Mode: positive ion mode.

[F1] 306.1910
strong (>30%): 86.0966 [C5H12N+] 97.0649 [C6H9O+] 132.1020 [C6H14NO2+]
medium (5-30%): 139.0755 [C8H11O2+] 157.0858 [C8H13O3+] 174.1126 [C8H16NO3+] 186.1124 [C9H16NO3+] 188.1283 [C9H18NO3+] 228.1596 [C12H22NO3+ loss of C2H6O3] 234.1339 [C10H20NO5+ loss of C4H8O] 242.1754 [C13H24NO3+ loss of CH2O2 + H2O] 260.1861 [C13H26NO4+ loss of CH2O2] 288.1802 [C14H26NO5+ loss of H2O] 306.1903 [C14H28NO6+ precursor]
-> Likely formula C14H27NO6 ([M+H]+, ion C14H28NO6+). Likely class: Carboxylic acids and derivatives. RT = 0.7 min

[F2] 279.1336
strong (>30%): 116.0707 [C5H10NO2+ (piece *N1CCCC1C(=O)O)] 136.0757 [C8H10NO+ tyrosine immonium]
medium (5-30%): 119.0492 [C8H7O+] 279.1336 [C14H19N2O4+ precursor]
weak (<5%): 91.0543 [C7H7+ benzyl/tropylium] 147.0441 [C9H7O2+] 262.1073 [C14H16NO4+ loss of NH3]
-> C14H18N2O4, seen as [M+H]+. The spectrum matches tyrosyl-proline, NC(Cc1ccc(O)cc1)C(=O)N1CCCC1C(=O)O (MSI level 2). Belongs to Organic acids and derivatives / Carboxylic acids and derivatives. RT = 0.7 min

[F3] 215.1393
strong (>30%): 141.1023 [C7H13N2O+ loss of C3H6O2] 169.1336 [C9H17N2O+ loss of CH2O2] 197.1285 [C10H17N2O2+ loss of H2O] 215.1393 [C10H19N2O3+ precursor]
medium (5-30%): 86.0966 [C5H12N+] 113.0710 [C5H9N2O+] 114.0915 [C6H12NO+] 126.1278 [C8H16N+ loss of C2H3NO3] 141.1386 [C8H17N2+ loss of C2H2O3] 169.0610 187.1441 [C9H19N2O2+ loss of CO]
weak (<5%): 116.0707 [C5H10NO2+ loss of C5H9NO]
-> Ion formula C10H19N2O3+; adduct and structure open. RT = 0.7 min

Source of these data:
Source: Amycolatopsis
Acquired on: Q-Exactive
Study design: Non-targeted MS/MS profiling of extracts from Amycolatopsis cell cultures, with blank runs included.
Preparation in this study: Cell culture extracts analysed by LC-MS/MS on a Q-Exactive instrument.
Run details: material: cell culture extract; method: Q-Exactive LC-MS/MS
Dataset: Amycolatopsis Extracts
Accession: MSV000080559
